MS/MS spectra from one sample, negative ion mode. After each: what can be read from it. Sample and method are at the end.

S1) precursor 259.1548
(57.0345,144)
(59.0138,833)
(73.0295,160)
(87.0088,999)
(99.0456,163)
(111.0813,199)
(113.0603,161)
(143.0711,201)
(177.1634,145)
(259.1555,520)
Composition C13H23O5-; not identified further. Confidence 1.00. Eluted at 11.0 min. CE 30.
Fragment ions: 57.0345 C3H5O-; 59.0138 C2H3O2-; 73.0295 C3H5O2-; 87.0088 C3H3O3-; 99.0456 C5H7O2-; 111.0813 C7H11O-; 113.0603 C6H9O2-; 143.0711 C7H11O3-; 259.1555 C13H23O5- precursor

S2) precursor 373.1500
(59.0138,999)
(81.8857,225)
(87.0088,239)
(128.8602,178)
Composition C17H25O9-; not identified further. Confidence 0.96. Eluted at 11.0 min. CE 30.
Fragment ions: 59.0138 C2H3O2-; 87.0088 C3H3O3-

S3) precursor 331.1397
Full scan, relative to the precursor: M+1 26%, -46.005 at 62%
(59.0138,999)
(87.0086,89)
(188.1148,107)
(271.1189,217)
Composition C15H23O8-; not identified further. Confidence 0.99. Eluted at 11.0 min. CE 30.
Fragment ions: 59.0138 C2H3O2-; 87.0086 C3H3O3-; 271.1189 C13H19O6- (loss of C2H4O2)

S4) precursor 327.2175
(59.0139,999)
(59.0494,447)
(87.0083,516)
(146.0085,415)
Composition C18H31O5-; not identified further. Confidence 0.90. Eluted at 11.0 min. CE 30.
Fragment ions: 59.0139 C2H3O2-; 59.0494 C3H7O-; 87.0083 C3H3O3-

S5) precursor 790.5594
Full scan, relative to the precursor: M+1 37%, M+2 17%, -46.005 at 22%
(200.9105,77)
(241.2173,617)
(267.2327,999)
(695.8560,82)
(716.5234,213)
Lipid: PC 15:0_17:1 (C40H78NO8P, [M+CH3COO]-). Eluted at 11.0 min. CE 30.
Fragment ions: 241.2173 C15H29O2-; 267.2327 C17H31O2-; 716.5234 C39H75NO8P- (loss of C3H6O2)

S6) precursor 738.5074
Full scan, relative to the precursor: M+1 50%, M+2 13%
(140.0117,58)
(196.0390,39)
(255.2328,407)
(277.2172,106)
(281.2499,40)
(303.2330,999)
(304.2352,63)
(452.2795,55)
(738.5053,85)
Head-group and chain ions give phosphatidylethanolamine: PE 16:0_20:4, C41H74NO8P, [M-H]-. Eluted at 11.0 min. CE 30.
Fragment ions: 140.0117 C2H7NO4P-; 255.2328 C16H31O2-; 277.2172 C18H29O2-; 303.2330 C20H31O2-; 738.5053 C41H73NO8P- precursor

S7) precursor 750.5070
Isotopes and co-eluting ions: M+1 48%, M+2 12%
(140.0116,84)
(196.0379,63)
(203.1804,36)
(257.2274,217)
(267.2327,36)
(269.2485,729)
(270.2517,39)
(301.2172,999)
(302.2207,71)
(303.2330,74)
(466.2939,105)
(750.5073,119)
Head-group and chain ions give phosphatidylethanolamine: PE 17:0_20:5, C42H74NO8P, [M-H]-. Eluted at 11.0 min. CE 30.
Fragment ions: 140.0116 C2H7NO4P-; 196.0379 C5H11NO5P-; 257.2274 C19H29-; 269.2485 C17H33O2-; 301.2172 C20H29O2-; 303.2330 C20H31O2-; 466.2939 C22H45NO7P-; 750.5073 C42H73NO8P- precursor

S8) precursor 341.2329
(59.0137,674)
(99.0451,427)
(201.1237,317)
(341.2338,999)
Composition C19H33O5-; not identified further. Confidence 0.98. Eluted at 11.0 min. CE 30.
Fragment ions: 59.0137 C2H3O2-; 99.0451 C5H7O2-; 341.2338 C19H33O5- precursor

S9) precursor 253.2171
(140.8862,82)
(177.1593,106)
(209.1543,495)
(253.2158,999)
Composition C16H29O2-; not identified further. Possibly formed in the source. Confidence 0.94. Eluted at 11.0 min. CE 30.
Fragment ions: 209.1543 C13H21O2- (loss of C3H8); 253.2158 C16H29O2- precursor

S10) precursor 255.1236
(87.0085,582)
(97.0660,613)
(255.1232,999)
Composition C13H19O5-; not identified further. Another ion of the same compound would help confirm this. Confidence 0.96. Eluted at 11.0 min. CE 30.
Fragment ions: 87.0085 C3H3O3-; 97.0660 C6H9O-; 255.1232 C13H19O5- precursor

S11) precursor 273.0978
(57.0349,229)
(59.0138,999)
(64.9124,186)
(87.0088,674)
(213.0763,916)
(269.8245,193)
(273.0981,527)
Composition C12H17O7-; not identified further. Confidence 0.99. Eluted at 11.0 min. CE 30.
Fragment ions: 57.0349 C3H5O-; 59.0138 C2H3O2-; 87.0088 C3H3O3-; 213.0763 C10H13O5- (loss of C2H4O2); 273.0981 C12H17O7- precursor

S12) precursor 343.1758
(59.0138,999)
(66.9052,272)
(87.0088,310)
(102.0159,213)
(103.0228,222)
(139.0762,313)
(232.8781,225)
Composition C17H27O7-; not identified further. Confidence 0.99. Eluted at 11.0 min. CE 30.
Fragment ions: 59.0138 C2H3O2-; 87.0088 C3H3O3-; 139.0762 C8H11O2-

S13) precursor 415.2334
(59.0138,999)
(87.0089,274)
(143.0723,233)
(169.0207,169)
Composition C21H35O8-; not identified further. Confidence 0.98. Eluted at 11.0 min. CE 30.
Fragment ions: 59.0138 C2H3O2-; 87.0089 C3H3O3-; 143.0723 C7H11O3-

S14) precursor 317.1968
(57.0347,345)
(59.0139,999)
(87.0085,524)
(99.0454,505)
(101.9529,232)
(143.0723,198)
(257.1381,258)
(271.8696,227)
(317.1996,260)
Composition C16H29O6-; not identified further. Confidence 0.98. Eluted at 11.0 min. CE 30.
Fragment ions: 57.0347 C3H5O-; 59.0139 C2H3O2-; 87.0085 C3H3O3-; 99.0454 C5H7O2-; 317.1996 C16H29O6- precursor

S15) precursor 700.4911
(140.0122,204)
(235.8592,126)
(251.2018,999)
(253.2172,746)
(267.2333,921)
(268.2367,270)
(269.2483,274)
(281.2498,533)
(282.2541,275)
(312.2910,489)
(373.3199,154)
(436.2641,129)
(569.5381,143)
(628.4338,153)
C38H71NO8P-; most likely C38H72NO8P as [M-H]-. No structure assigned. Confidence 0.94. Eluted at 11.0 min. CE 30.
Fragment ions: 140.0122 C2H7NO4P-; 251.2018 C16H27O2-; 253.2172 C16H29O2-; 267.2333 C17H31O2-; 269.2483 C17H33O2-; 312.2910 C19H38NO2-; 628.4338 C34H63NO7P- (loss of C4H8O)

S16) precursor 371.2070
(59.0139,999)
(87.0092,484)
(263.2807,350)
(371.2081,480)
Composition C19H31O7-; not identified further. Confidence 0.99. Eluted at 11.0 min. CE 30.
Fragment ions: 59.0139 C2H3O2-; 87.0092 C3H3O3-; 371.2081 C19H31O7- precursor

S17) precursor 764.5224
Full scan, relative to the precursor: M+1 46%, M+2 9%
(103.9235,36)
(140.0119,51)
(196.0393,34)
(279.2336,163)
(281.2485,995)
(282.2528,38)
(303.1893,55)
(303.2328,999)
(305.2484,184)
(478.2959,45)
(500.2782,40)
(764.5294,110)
Fragments are those of a phosphatidylethanolamine. Mass fits PE 18:1_20:4, C43H76NO8P, as [M-H]-. Eluted at 11.0 min. CE 30.
Fragment ions: 140.0119 C2H7NO4P-; 279.2336 C18H31O2-; 281.2485 C18H33O2-; 303.2328 C20H31O2-; 305.2484 C20H33O2-; 500.2782 C25H43NO7P-; 764.5294 C43H75NO8P- precursor

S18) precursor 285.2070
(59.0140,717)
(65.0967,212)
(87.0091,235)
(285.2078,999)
Composition C16H29O4-; not identified further. Confidence 0.95. Eluted at 11.0 min. CE 30.
Fragment ions: 59.0140 C2H3O2-; 87.0091 C3H3O3-; 285.2078 C16H29O4- precursor

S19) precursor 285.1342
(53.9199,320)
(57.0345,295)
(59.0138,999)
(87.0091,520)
Composition C14H21O6-; not identified further. Confidence 0.97. Eluted at 11.0 min. CE 30.
Fragment ions: 57.0345 C3H5O-; 59.0138 C2H3O2-; 87.0091 C3H3O3-

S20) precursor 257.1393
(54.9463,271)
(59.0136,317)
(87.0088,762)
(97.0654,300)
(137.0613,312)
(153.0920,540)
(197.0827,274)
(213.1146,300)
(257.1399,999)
Composition C13H21O5-; not identified further. Confidence 1.00. Eluted at 11.0 min. CE 30.
Fragment ions: 59.0136 C2H3O2-; 87.0088 C3H3O3-; 97.0654 C6H9O-; 137.0613 C8H9O2-; 153.0920 C9H13O2-; 197.0827 C10H13O4- (loss of C3H8O); 257.1399 C13H21O5- precursor

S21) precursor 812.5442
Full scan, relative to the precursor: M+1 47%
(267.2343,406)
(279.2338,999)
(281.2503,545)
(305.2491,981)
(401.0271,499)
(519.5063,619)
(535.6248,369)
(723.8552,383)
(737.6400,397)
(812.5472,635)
No confident match or formula. Eluted at 11.0 min. CE 30.

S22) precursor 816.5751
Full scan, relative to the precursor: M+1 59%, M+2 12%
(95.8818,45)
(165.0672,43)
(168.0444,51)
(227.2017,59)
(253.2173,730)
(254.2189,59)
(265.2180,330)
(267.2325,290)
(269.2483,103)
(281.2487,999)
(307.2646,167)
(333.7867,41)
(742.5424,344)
Level 3: PC 34:2 | C42H80NO8P | [M+CH3COO]-. Eluted at 11.0 min. CE 30.
Fragment ions: 227.2017 C14H27O2-; 253.2173 C16H29O2-; 265.2180 C17H29O2-; 267.2325 C17H31O2-; 269.2483 C17H33O2-; 281.2487 C18H33O2-; 307.2646 C20H35O2-

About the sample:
Instrument: Thermo Orbitrap ID-X Tribrid
Study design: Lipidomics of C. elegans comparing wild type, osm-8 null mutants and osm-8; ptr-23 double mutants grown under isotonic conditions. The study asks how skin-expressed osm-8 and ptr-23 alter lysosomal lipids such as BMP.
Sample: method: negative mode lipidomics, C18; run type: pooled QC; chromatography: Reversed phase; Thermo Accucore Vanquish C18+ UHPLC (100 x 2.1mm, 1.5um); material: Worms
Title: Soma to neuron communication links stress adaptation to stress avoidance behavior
